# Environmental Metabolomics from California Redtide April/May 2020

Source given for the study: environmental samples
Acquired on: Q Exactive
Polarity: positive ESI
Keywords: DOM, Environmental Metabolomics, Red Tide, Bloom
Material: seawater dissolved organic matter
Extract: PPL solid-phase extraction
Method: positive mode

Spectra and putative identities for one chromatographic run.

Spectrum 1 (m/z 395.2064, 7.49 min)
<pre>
83.0861|9.8 C6H11+
107.0858|6.7 C8H11+
149.0597|7.1 C9H9O2+
191.0702|30.1 C11H11O3+
219.0657|6.0 C12H11O4+ loss of C9H20O3
219.1012|8.4 C13H15O3+ loss of C8H16O4
233.1171|7.8 C14H17O3+ loss of C7H14O4
245.1170|9.0 C15H17O3+ loss of C6H14O4
259.1328|10.3 C16H19O3+ loss of C5H12O4
261.1123|8.0 C15H17O4+ loss of C6H14O3
261.1484|18.9 C16H21O3+ loss of C5H10O4
277.1432|7.0 C16H21O4+ loss of C5H10O3
285.1483|10.3 C18H21O3+ loss of C3H10O4
287.1276|22.0
303.1588|96.8 C18H23O4+ loss of C3H8O3
345.1694|100.0 C20H25O5+ loss of CH6O2
363.1800|16.1 C20H27O6+ loss of CH4O
377.1958|14.4 C21H29O6+ loss of H2O
</pre>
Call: Likely formula C21H30O7 ([M+H]+, ion C21H31O7+).

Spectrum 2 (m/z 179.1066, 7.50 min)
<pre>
81.0705|11.0 C6H9+ loss of C5H6O2
91.0547|16.7 C7H7+ loss of C4H8O2
93.0704|12.4 C7H9+ loss of C4H6O2
95.0860|7.6 C7H11+ loss of C4H4O2
105.0703|28.6 C8H9+ loss of C3H6O2
107.0859|13.2 C8H11+ loss of C3H4O2
109.0651|9.2 C7H9O+ loss of C4H6O
109.1015|8.6 C8H13+ loss of C3H2O2
119.0858|43.2 C9H11+ loss of C2H4O2
121.1013|11.2
123.1170|10.0 C9H15+ loss of C2O2
133.1012|35.2
137.0598|8.2 C8H9O2+ loss of C3H6
137.0963|26.9 C9H13O+ loss of C2H2O
147.0804|8.6 C10H11O+ loss of CH4O
151.1117|48.3 C10H15O+ loss of CO
161.0960|21.2 C11H13O+ loss of H2O
179.1065|100.0 C11H15O2+ (precursor)
</pre>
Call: Ion formula C11H15O2+; adduct and structure open. May be an in-source fragment.

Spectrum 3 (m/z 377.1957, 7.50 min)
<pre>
107.0858|17.7 C8H11+
119.0857|14.2 C9H11+
149.0598|15.6 C9H9O2+
157.1012|17.6 C12H13+
173.0961|48.8 C12H13O+
191.0704|20.3 C11H11O3+ loss of C10H18O3
229.0862|14.5 C14H13O3+ loss of C7H16O3
245.1165|16.2
261.1481|18.2 C16H21O3+ loss of C5H8O3
267.1381|15.1 C18H19O2+ loss of C3H10O4
281.1534|17.8 C19H21O2+ loss of C2H8O4
285.1489|22.7 C18H21O3+ loss of C3H8O3
299.1646|24.4 C19H23O3+ loss of C2H6O3
303.1587|100.0 C18H23O4+ loss of C3H6O2
327.1585|16.0 C20H23O4+ loss of CH6O2
345.1697|94.9 C20H25O5+ loss of CH4O
359.1849|14.6 C21H27O5+ loss of H2O
377.1949|62.7 C21H29O6+ (precursor)
</pre>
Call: Likely formula C21H28O6 ([M+H]+, ion C21H29O6+).

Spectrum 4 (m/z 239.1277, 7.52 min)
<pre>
95.0860|23.1 C7H11+ loss of C6H8O4
105.0339|100.0 C7H5O+ loss of C6H14O3
105.0702|19.0 C8H9+ loss of C5H10O4
107.0859|17.6 C8H11+ loss of C5H8O4
117.0548|17.3 C5H9O3+ loss of C8H10O
119.0857|20.2 C9H11+ loss of C4H8O4
121.1014|31.5
123.0806|57.4
133.1012|15.9
135.1168|21.3 C10H15+ loss of C3H4O4
145.1011|22.2 C11H13+ loss of C2H6O4
147.0804|21.3 C10H11O+ loss of C3H8O3
149.0597|33.7 C9H9O2+ loss of C4H10O2
161.0960|19.3 C11H13O+ loss of C2H6O3
163.0753|55.8 C10H11O2+ loss of C3H8O2
163.1116|56.6 C11H15O+ loss of C2H4O3
179.1066|33.6 C11H15O2+ loss of C2H4O2
221.1534|16.1
</pre>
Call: Likely formula C13H18O4 ([M+H]+, ion C13H19O4+). Likely class: Benzene and substituted derivatives.

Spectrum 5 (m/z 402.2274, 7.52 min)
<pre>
91.0547|59.7 C7H7+
105.0702|17.9 C8H9+
107.0858|17.7 C8H11+
117.0701|22.0 C9H9+
120.0810|32.1 C8H10N+
129.0700|20.7 C10H9+
131.0857|24.9 C10H11+
135.0805|100.0 C9H11O+
141.0699|16.3 C11H9+
147.0805|28.1 C10H11O+
161.0961|35.5 C11H13O+
169.1010|29.4 C13H13+
178.0862|16.2 C10H12NO2+
181.1010|21.5 C14H13+
291.1744|20.1 C21H23O+ loss of C2H9NO4
308.2007|18.3 C21H26NO+ loss of C2H6O4
384.2169|53.5 C23H30NO4+ loss of H2O
402.2273|17.9 C23H32NO5+ (precursor)
</pre>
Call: Ion formula C23H32NO5+; adduct and structure open.

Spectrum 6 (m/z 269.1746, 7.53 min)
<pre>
95.0860|45.8 C7H11+ loss of C8H14O4
107.0859|65.7 C8H11+ loss of C7H14O4
109.1015|55.6 C8H13+ loss of C7H12O4
121.1013|76.9
123.0806|80.3
125.0962|49.7 C8H13O+ loss of C7H12O3
133.1013|46.7
135.0805|54.4 C9H11O+ loss of C6H14O3
145.1012|58.1 C11H13+ loss of C4H12O4
149.0960|47.1 C10H13O+ loss of C5H12O3
163.1117|48.3 C11H15O+ loss of C4H10O3
173.1324|100.0 C13H17+ loss of C2H8O4
177.0910|45.3
191.1430|53.0 C13H19O+ loss of C2H6O3
219.1376|90.5 C14H19O2+ loss of CH6O2
233.1535|74.5 C15H21O2+ loss of 2 H2O
251.1639|72.2 C15H23O3+ loss of H2O
269.1753|60.6 C15H25O4+ (precursor)
</pre>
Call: Ion formula C15H25O4+; adduct and structure open.
Ranked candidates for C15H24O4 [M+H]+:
- Deoxydihydro-artemisinin, CC1CCC2C(C)C(O)OC3OC4(C)CCC1C32O4: 0.07
- CC(O)CC12C=CC3(OO1)C(C)(C)CCCC3(C)O2: 0.03
- other: 0.90

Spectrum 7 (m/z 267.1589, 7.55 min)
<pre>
95.0860|47.0 C7H11+ loss of C8H12O4
105.0703|42.2 C8H9+ loss of C7H14O4
109.0652|45.2 C7H9O+ loss of C8H14O3
109.1015|45.3 C8H13+ loss of C7H10O4
119.0858|52.4 C9H11+ loss of C6H12O4
121.1014|48.0
123.0807|98.0
133.1012|65.9
147.1169|41.9 C11H15+ loss of C4H8O4
149.0961|48.4 C10H13O+ loss of C5H10O3
175.1118|49.6 C12H15O+ loss of C3H8O3
189.1274|75.2 C13H17O+ loss of C2H6O3
207.1377|61.4 C13H19O2+ loss of C2H4O2
217.1223|53.0 C14H17O2+ loss of CH6O2
231.1379|100.0 C15H19O2+ loss of 2 H2O
235.1327|57.4 C14H19O3+ loss of CH4O
249.1489|71.4 C15H21O3+ loss of H2O
267.1587|82.1 C15H23O4+ (precursor)
</pre>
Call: Ion formula C15H23O4+; adduct and structure open.

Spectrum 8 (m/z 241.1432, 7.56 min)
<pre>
81.0705|12.0 C6H9+ loss of C7H12O4
99.0445|28.3 C5H7O2+ loss of C8H14O2
107.0858|8.1 C8H11+ loss of C5H10O4
109.0651|56.4 C7H9O+ loss of C6H12O3
111.0807|8.0 C7H11O+ loss of C6H10O3
121.1013|37.0
123.0806|100.0
127.0754|17.7 C7H11O2+ loss of C6H10O2
141.0910|44.6 C8H13O2+ loss of C5H8O2
145.1011|14.6 C11H13+ loss of C2H8O4
149.0961|40.6 C10H13O+ loss of C3H8O3
151.0754|10.0 C9H11O2+ loss of C4H10O2
163.1116|26.6 C11H15O+ loss of C2H6O3
167.1066|10.3 C10H15O2+ loss of C3H6O2
173.0960|8.3 C12H13O+ loss of CH8O3
183.1016|73.0 C10H15O3+ loss of C3H6O
191.1066|17.2 C12H15O2+ loss of CH6O2
209.1171|8.4 C12H17O3+ loss of CH4O
</pre>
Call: Ion formula C13H21O4+; adduct and structure open.

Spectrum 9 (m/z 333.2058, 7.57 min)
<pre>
91.0548|10.5 C7H7+
93.0704|37.2 C7H9+
95.0496|100.0 C6H7O+
95.0860|42.1 C7H11+
105.0703|12.8 C8H9+
107.0859|12.4 C8H11+
109.0652|15.0 C7H9O+
111.0808|17.2 C7H11O+
119.0858|17.0 C9H11+
121.0650|11.1 C8H9O+
123.0807|13.2
133.1013|29.4
145.1012|11.9 C11H13+ loss of C9H16O4
157.1012|14.4 C12H13+ loss of C8H16O4
159.1168|16.5 C12H15+ loss of C8H14O4
175.1118|12.1 C12H15O+ loss of C8H14O3
297.1844|14.4 C20H25O2+ loss of 2 H2O
333.2065|18.1 C20H29O4+ (precursor)
</pre>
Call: Likely formula C20H28O4 ([M+H]+, ion C20H29O4+).

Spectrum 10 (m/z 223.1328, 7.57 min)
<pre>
93.0704|19.1 C7H9+ loss of C6H10O3
105.0703|13.8 C8H9+ loss of C5H10O3
107.0859|27.7 C8H11+ loss of C5H8O3
109.0651|15.8 C7H9O+ loss of C6H10O2
119.0858|18.2 C9H11+ loss of C4H8O3
121.1014|39.3
123.0806|16.3
131.0857|13.3 C10H11+ loss of C3H8O3
135.1169|15.3 C10H15+ loss of C3H4O3
145.1012|37.0 C11H13+ loss of C2H6O3
149.0961|76.7 C10H13O+ loss of C3H6O2
149.1324|14.3 C11H17+ loss of C2H2O3
163.1117|100.0 C11H15O+ loss of C2H4O2
177.1273|18.5 C12H17O+ loss of CH2O2
181.0860|18.0 C10H13O3+ loss of C3H6
191.1066|44.1 C12H15O2+ loss of CH4O
205.1222|19.2 C13H17O2+ loss of H2O
223.1326|67.1 C13H19O3+ (precursor)
</pre>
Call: Ion formula C13H19O3+; adduct and structure open.

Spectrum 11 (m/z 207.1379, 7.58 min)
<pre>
85.0289|45.1 C4H5O2+ loss of C9H14
91.0547|18.2 C7H7+ loss of C6H12O2
105.0702|41.1 C8H9+ loss of C5H10O2
119.0857|60.4 C9H11+ loss of C4H8O2
121.1013|19.4
123.1170|39.7 C9H15+ loss of C4H4O2
133.0648|45.4 C9H9O+ loss of C4H10O
133.1012|19.6
147.0804|89.8 C10H11O+ loss of C3H8O
147.1167|30.6 C11H15+ loss of C2H4O2
149.0961|24.8 C10H13O+ loss of C3H6O
163.1117|16.2 C11H15O+ loss of C2H4O
165.0463|15.4
165.1274|18.7 C11H17O+ loss of C2H2O
171.1167|24.8 C13H15+ loss of 2 H2O
175.0752|23.6
189.1272|28.8 C13H17O+ loss of H2O
207.1378|100.0 C13H19O2+ (precursor)
</pre>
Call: Ion formula C13H19O2+; adduct and structure open.

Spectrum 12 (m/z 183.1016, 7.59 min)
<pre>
79.0548|5.5 C6H7+ loss of C4H8O3
81.0705|25.9 C6H9+ loss of C4H6O3
95.0496|5.3 C6H7O+ loss of C4H8O2
95.0860|21.6 C7H11+ loss of C3H4O3
105.0703|6.2 C8H9+ loss of C2H6O3
107.0859|11.4 C8H11+ loss of C2H4O3
109.0651|83.5 C7H9O+ loss of C3H6O2
109.1015|20.5 C8H13+ loss of C2H2O3
113.9639|9.7
119.0858|4.8 C9H11+ loss of CH2O2 + H2O
123.0806|100.0
123.1169|24.8
137.0961|10.4 C9H13O+ loss of CH2O2
141.0910|21.7 C8H13O2+ loss of C2H2O
151.0753|5.0 C9H11O2+ loss of CH4O
151.1118|7.8
165.0909|5.4 C10H13O2+ loss of H2O
183.1016|90.5 C10H15O3+ (precursor)
</pre>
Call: Ion formula C10H15O3+; adduct and structure open.

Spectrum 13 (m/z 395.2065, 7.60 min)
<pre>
87.0446|9.4 C4H7O2+
107.0858|10.3 C8H11+
119.0707|8.7 C5H11O3+
123.0807|9.3
155.0699|9.4 C8H11O3+
191.0703|29.2 C11H11O3+
219.1009|9.1 C13H15O3+ loss of C8H16O4
233.1171|8.8 C14H17O3+ loss of C7H14O4
245.1171|10.5 C15H17O3+ loss of C6H14O4
259.1346|10.6
261.1482|15.4 C16H21O3+ loss of C5H10O4
285.1483|11.3 C18H21O3+ loss of C3H10O4
287.1279|22.3
303.1588|95.1 C18H23O4+ loss of C3H8O3
345.1695|100.0 C20H25O5+ loss of CH6O2
363.1800|16.6 C20H27O6+ loss of CH4O
377.1969|16.9 C21H29O6+ loss of H2O
395.2054|15.4 C21H31O7+ (precursor)
</pre>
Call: Likely formula C21H30O7 ([M+H]+, ion C21H31O7+).

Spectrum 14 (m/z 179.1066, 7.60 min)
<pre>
81.0704|3.7 C6H9+ loss of C5H6O2
91.0547|5.0 C7H7+ loss of C4H8O2
93.0703|3.4 C7H9+ loss of C4H6O2
95.0496|4.5 C6H7O+ loss of C5H8O
95.0860|3.2 C7H11+ loss of C4H4O2
105.0702|8.3 C8H9+ loss of C3H6O2
109.0651|4.0 C7H9O+ loss of C4H6O
109.1015|3.3 C8H13+ loss of C3H2O2
119.0857|12.4 C9H11+ loss of C2H4O2
121.0650|3.3 C8H9O+ loss of C3H6O
121.1013|4.0
123.1169|3.6 C9H15+ loss of C2O2
133.1012|9.4
137.0963|7.1 C9H13O+ loss of C2H2O
151.1117|15.9 C10H15O+ loss of CO
161.0960|5.4 C11H13O+ loss of H2O
164.0831|5.7 C10H12O2+•
179.1065|100.0 C11H15O2+ (precursor)
</pre>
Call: Ion formula C11H15O2+; adduct and structure open.

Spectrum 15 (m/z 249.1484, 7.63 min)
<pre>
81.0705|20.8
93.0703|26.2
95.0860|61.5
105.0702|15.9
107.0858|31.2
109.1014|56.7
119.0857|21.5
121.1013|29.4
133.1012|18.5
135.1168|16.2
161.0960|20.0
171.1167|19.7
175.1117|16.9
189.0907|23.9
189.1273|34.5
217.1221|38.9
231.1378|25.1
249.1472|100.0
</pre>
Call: Unknown.

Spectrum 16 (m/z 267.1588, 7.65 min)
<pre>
93.0703|56.4 C7H9+ loss of C8H14O4
95.0860|70.7 C7H11+ loss of C8H12O4
107.0858|49.0 C8H11+ loss of C7H12O4
109.0651|79.4 C7H9O+ loss of C8H14O3
109.1014|64.3 C8H13+ loss of C7H10O4
119.0857|52.1 C9H11+ loss of C6H12O4
121.1013|55.0
123.0806|76.6
133.1012|56.4
139.0753|48.1 C8H11O2+ loss of C7H12O2
165.0910|49.5 C10H13O2+ loss of C5H10O2
169.0859|100.0 C9H13O3+ loss of C6H10O
189.1273|72.4 C13H17O+ loss of C2H6O3
207.1378|98.2 C13H19O2+ loss of C2H4O2
217.1221|82.2 C14H17O2+ loss of CH6O2
235.1327|53.4 C14H19O3+ loss of CH4O
249.1484|90.7 C15H21O3+ loss of H2O
267.1584|82.4 C15H23O4+ (precursor)
</pre>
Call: Ion formula C15H23O4+; adduct and structure open.

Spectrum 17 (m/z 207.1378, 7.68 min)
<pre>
85.0290|52.2 C4H5O2+ loss of C9H14
105.0702|31.1 C8H9+ loss of C5H10O2
107.0858|16.6 C8H11+ loss of C5H8O2
109.0651|16.7 C7H9O+ loss of C6H10O
119.0857|43.6 C9H11+ loss of C4H8O2
121.1013|22.4
123.1170|42.5 C9H15+ loss of C4H4O2
133.0649|25.1 C9H9O+ loss of C4H10O
133.1012|22.5
147.0804|55.5 C10H11O+ loss of C3H8O
147.1167|33.2 C11H15+ loss of C2H4O2
149.0961|25.4 C10H13O+ loss of C3H6O
161.1325|15.3 C12H17+ loss of CH2O2
163.1116|16.4 C11H15O+ loss of C2H4O
165.1274|23.9 C11H17O+ loss of C2H2O
171.1167|17.0 C13H15+ loss of 2 H2O
189.1273|31.2 C13H17O+ loss of H2O
207.1380|100.0 C13H19O2+ (precursor)
</pre>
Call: Ion formula C13H19O2+; adduct and structure open. Possibly an in-source product of 16.

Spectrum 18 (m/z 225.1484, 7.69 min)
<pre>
81.0704|17.0 C6H9+ loss of C7H12O3
85.0289|65.2 C4H5O2+ loss of C9H16O
105.0702|14.2 C8H9+ loss of C5H12O3
107.0858|17.5 C8H11+ loss of C5H10O3
109.1015|39.4 C8H13+ loss of C5H8O3
119.0857|31.5 C9H11+ loss of C4H10O3
121.1013|23.1
123.1170|84.0 C9H15+ loss of C4H6O3
147.0804|97.5 C10H11O+ loss of C3H10O2
147.1167|25.3 C11H15+ loss of C2H6O3
149.0960|19.1 C10H13O+ loss of C3H8O2
151.0753|26.6 C9H11O2+ loss of C4H10O
161.1324|14.2 C12H17+ loss of CH2O2 + H2O
165.0909|100.0 C10H13O2+ loss of C3H8O
165.1273|15.5 C11H17O+ loss of C2H4O2
171.1167|14.7 C13H15+ loss of 3 H2O
189.1273|25.2 C13H17O+ loss of 2 H2O
207.1378|40.0 C13H19O2+ loss of H2O
</pre>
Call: Ion formula C13H21O3+; adduct and structure open.

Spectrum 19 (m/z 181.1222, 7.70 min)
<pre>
79.0547|1.7 C6H7+ loss of C5H10O2
81.0704|2.5 C6H9+ loss of C5H8O2
93.0703|5.6 C7H9+ loss of C4H8O2
95.0859|6.7 C7H11+ loss of C4H6O2
105.0701|1.1 C8H9+ loss of C3H8O2
107.0858|13.4 C8H11+ loss of C3H6O2
119.0856|1.8 C9H11+ loss of C2H6O2
121.0649|4.3 C8H9O+ loss of C3H8O
121.1013|15.2
123.0805|5.6
125.0597|3.8 C7H9O2+ loss of C4H8
135.1168|24.0 C10H15+ loss of CH2O2
139.0752|4.4 C8H11O2+ loss of C3H6
139.1116|1.5
145.1010|6.4 C11H13+ loss of 2 H2O
153.1273|1.5 C10H17O+ loss of CO
163.1116|20.7 C11H15O+ loss of H2O
181.1221|100.0 C11H17O2+ (precursor)
</pre>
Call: Dihydroactinidiolide, C11H16O2, [M+H]+, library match (level 2). SMILES CC1(C)CCCC2(C)OC(=O)C=C12

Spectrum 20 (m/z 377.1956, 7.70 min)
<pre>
83.0861|11.0 C6H11+
107.0858|10.7 C8H11+
123.0806|8.1
149.0597|12.3 C9H9O2+
157.1012|11.1 C12H13+
191.0703|16.0 C11H11O3+ loss of C10H18O3
243.1379|9.0 C16H19O2+ loss of C5H10O4
245.1169|16.6 C15H17O3+ loss of C6H12O3
259.1332|8.2 C16H19O3+ loss of C5H10O3
261.1482|18.3 C16H21O3+ loss of C5H8O3
267.1374|11.4 C18H19O2+ loss of C3H10O4
281.1531|10.4 C19H21O2+ loss of C2H8O4
285.1483|13.1 C18H21O3+ loss of C3H8O3
287.1276|16.3 C17H19O4+ loss of C4H10O2
299.1639|10.3 C19H23O3+ loss of C2H6O3
303.1588|100.0 C18H23O4+ loss of C3H6O2
345.1694|91.3 C20H25O5+ loss of CH4O
377.1948|36.6 C21H29O6+ (precursor)
</pre>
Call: Ion formula C21H29O6+; adduct and structure open.

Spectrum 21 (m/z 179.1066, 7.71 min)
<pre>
81.0705|12.8 C6H9+ loss of C5H6O2
91.0547|11.5 C7H7+ loss of C4H8O2
93.0703|8.8 C7H9+ loss of C4H6O2
95.0860|9.1 C7H11+ loss of C4H4O2
105.0702|18.8 C8H9+ loss of C3H6O2
107.0859|9.4 C8H11+ loss of C3H4O2
109.0651|11.5 C7H9O+ loss of C4H6O
109.1015|9.6 C8H13+ loss of C3H2O2
119.0857|27.8 C9H11+ loss of C2H4O2
121.1014|13.9
123.0807|7.2
123.1170|14.1 C9H15+ loss of C2O2
133.1013|22.7
137.0964|18.6 C9H13O+ loss of C2H2O
151.1118|45.3 C10H15O+ loss of CO
161.0960|14.1 C11H13O+ loss of H2O
161.1324|7.8
179.1066|100.0 C11H15O2+ (precursor)
</pre>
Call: Ion formula C11H15O2+; adduct and structure open.

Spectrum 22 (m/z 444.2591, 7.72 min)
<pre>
83.0861|4.9 C6H11+
95.0496|3.5
107.0860|4.7 C8H11+
109.0652|3.9
123.0807|3.7
153.0909|4.3 C9H13O2+
191.0703|8.1 C11H11O3+
219.1014|4.0
245.1172|6.4
261.1122|4.2
261.1483|7.7
285.1483|5.2
287.1274|7.0
299.1639|5.1 C19H23O3+ loss of C3H15NO5
303.1589|63.6
327.1590|4.5 C20H23O4+ loss of C2H15NO4
345.1695|100.0 C20H25O5+ loss of C2H13NO3
377.1960|74.8 C21H29O6+ loss of CH9NO2
</pre>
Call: Likely formula C22H34O8 ([M+NH4]+, ion C22H38NO8+).

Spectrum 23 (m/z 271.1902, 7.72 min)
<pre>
83.0861|13.6 C6H11+ loss of C9H16O4
95.0860|27.8 C7H11+ loss of C8H16O4
97.0652|13.3 C6H9O+ loss of C9H18O3
107.0859|26.8 C8H11+ loss of C7H16O4
109.1015|78.5 C8H13+ loss of C7H14O4
115.0756|21.9 C6H11O2+ loss of C9H16O2
119.0857|31.5 C9H11+ loss of C6H16O4
121.1014|17.5
133.1012|23.2
135.0805|14.4 C9H11O+ loss of C6H16O3
149.1325|100.0 C11H17+ loss of C4H10O4
161.0961|15.2
175.1481|15.2 C13H19+ loss of C2H8O4
179.1066|13.5
189.1637|33.6 C14H21+ loss of CH6O4
217.1587|26.7 C15H21O+ loss of 3 H2O
235.1691|16.6 C15H23O2+ loss of 2 H2O
253.1798|15.3 C15H25O3+ loss of H2O
</pre>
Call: Likely formula C15H26O4 ([M+H]+, ion C15H27O4+).

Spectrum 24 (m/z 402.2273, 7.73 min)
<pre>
91.0547|78.8 C7H7+
105.0702|33.2 C8H9+
107.0859|44.8 C8H11+
109.0651|26.7 C7H9O+
117.0701|22.7 C9H9+
119.0858|25.8 C9H11+
120.0810|38.6 C8H10N+
123.0806|27.0
129.0700|25.9 C10H9+
131.0856|29.9 C10H11+
133.1013|38.3
135.0805|93.1 C9H11O+
147.0804|27.7 C10H11O+
161.0961|41.1 C11H13O+
169.1014|27.0 C13H13+
308.2008|24.3 C21H26NO+ loss of C2H6O4
384.2171|100.0 C23H30NO4+ loss of H2O
402.2281|74.7 C23H32NO5+ (precursor)
</pre>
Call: Ion formula C23H32NO5+; adduct and structure open.

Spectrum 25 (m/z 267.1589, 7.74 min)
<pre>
95.0860|47.3 C7H11+ loss of C8H12O4
107.0858|39.0 C8H11+ loss of C7H12O4
109.0651|60.0 C7H9O+ loss of C8H14O3
119.0857|45.4 C9H11+ loss of C6H12O4
121.1013|38.6
123.0806|100.0
133.1013|52.3
135.0805|49.9 C9H11O+ loss of C6H12O3
165.0910|41.0 C10H13O2+ loss of C5H10O2
169.0860|79.5 C9H13O3+ loss of C6H10O
175.1118|41.2 C12H15O+ loss of C3H8O3
179.1066|44.7 C11H15O2+ loss of C4H8O2
189.1274|83.0 C13H17O+ loss of C2H6O3
207.1378|68.8 C13H19O2+ loss of C2H4O2
217.1222|54.5 C14H17O2+ loss of CH6O2
235.1328|64.3 C14H19O3+ loss of CH4O
249.1490|65.1 C15H21O3+ loss of H2O
267.1590|80.9 C15H23O4+ (precursor)
</pre>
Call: Ion formula C15H23O4+; adduct and structure open.

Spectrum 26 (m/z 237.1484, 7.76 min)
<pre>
99.0808|14.7 C6H11O+ loss of C8H10O2
107.0858|14.0 C8H11+ loss of C6H10O3
119.0857|13.9 C9H11+ loss of C5H10O3
121.1013|17.7
123.0806|12.5
131.0856|19.0 C10H11+ loss of C4H10O3
145.1012|23.8 C11H13+ loss of C3H8O3
149.0597|13.4 C9H9O2+ loss of C5H12O
159.0805|12.2 C11H11O+ loss of C3H10O2
159.1168|16.2 C12H15+ loss of C2H6O3
163.0753|14.7 C10H11O2+ loss of C4H10O
173.1325|64.3 C13H17+ loss of CH2O2 + H2O
177.0911|13.7 C11H13O2+ loss of C3H8O
177.1273|20.9 C12H17O+ loss of C2H4O2
191.1430|12.7 C13H19O+ loss of CH2O2
205.1222|13.2 C13H17O2+ loss of CH4O
219.1378|100.0 C14H19O2+ loss of H2O
237.1481|25.1 C14H21O3+ (precursor)
</pre>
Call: Likely formula C14H20O3 ([M+H]+, ion C14H21O3+).

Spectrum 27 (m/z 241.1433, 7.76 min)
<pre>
81.0705|10.6 C6H9+ loss of C7H12O4
93.0703|8.5 C7H9+ loss of C6H12O4
95.0860|12.8 C7H11+ loss of C6H10O4
99.0444|11.0 C5H7O2+ loss of C8H14O2
107.0858|12.7 C8H11+ loss of C5H10O4
109.0651|48.8 C7H9O+ loss of C6H12O3
109.1015|18.3 C8H13+ loss of C5H8O4
121.1013|40.1
123.0806|100.0
127.0754|17.2 C7H11O2+ loss of C6H10O2
141.0909|21.5 C8H13O2+ loss of C5H8O2
145.1012|15.2 C11H13+ loss of C2H8O4
149.0961|38.7 C10H13O+ loss of C3H8O3
149.1324|16.7 C11H17+ loss of C2H4O4
163.1116|27.4 C11H15O+ loss of C2H6O3
183.1015|71.8 C10H15O3+ loss of C3H6O
191.1066|22.1 C12H15O2+ loss of CH6O2
209.1172|8.6 C12H17O3+ loss of CH4O
</pre>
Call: Ion formula C13H21O4+; adduct and structure open.

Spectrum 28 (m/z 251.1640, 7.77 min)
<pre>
95.0497|43.3 C6H7O+ loss of C9H16O2
95.0860|43.6 C7H11+ loss of C8H12O3
107.0859|58.3 C8H11+ loss of C7H12O3
109.1015|42.9 C8H13+ loss of C7H10O3
115.0756|74.6 C6H11O2+ loss of C9H12O
121.1014|55.7
123.0806|75.2
131.0856|44.9 C10H11+ loss of C5H12O3
133.1013|45.8
135.0805|51.1 C9H11O+ loss of C6H12O2
145.1012|56.9 C11H13+ loss of C4H10O3
149.0961|90.8 C10H13O+ loss of C5H10O2
173.1325|59.3 C13H17+ loss of C2H6O3
177.0910|78.5 C11H13O2+ loss of C4H10O
191.1066|100.0 C12H15O2+ loss of C3H8O
219.1376|42.2 C14H19O2+ loss of CH4O
233.1535|80.9 C15H21O2+ loss of H2O
251.1640|95.2 C15H23O3+ (precursor)
</pre>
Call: Likely formula C15H22O3 ([M+H]+, ion C15H23O3+).

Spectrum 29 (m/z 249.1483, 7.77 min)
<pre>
95.0860|30.4 C7H11+ loss of C8H10O3
99.0445|20.8 C5H7O2+ loss of C10H14O
105.0702|21.6 C8H9+ loss of C7H12O3
107.0859|21.4 C8H11+ loss of C7H10O3
109.0651|29.5 C7H9O+ loss of C8H12O2
119.0857|26.9 C9H11+ loss of C6H10O3
133.1012|21.0
149.0961|21.0 C10H13O+ loss of C5H8O2
161.0961|20.8 C11H13O+ loss of C4H8O2
173.0961|55.1 C12H13O+ loss of C3H8O2
175.0754|22.0 C11H11O2+ loss of C4H10O
175.1117|48.1 C12H15O+ loss of C3H6O2
189.0912|29.7 C12H13O2+ loss of C3H8O
189.1273|50.3 C13H17O+ loss of C2H4O2
203.1431|21.5 C14H19O+ loss of CH2O2
217.1219|23.1 C14H17O2+ loss of CH4O
231.1377|39.8 C15H19O2+ loss of H2O
249.1483|100.0 C15H21O3+ (precursor)
</pre>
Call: Ion formula C15H21O3+; adduct and structure open.
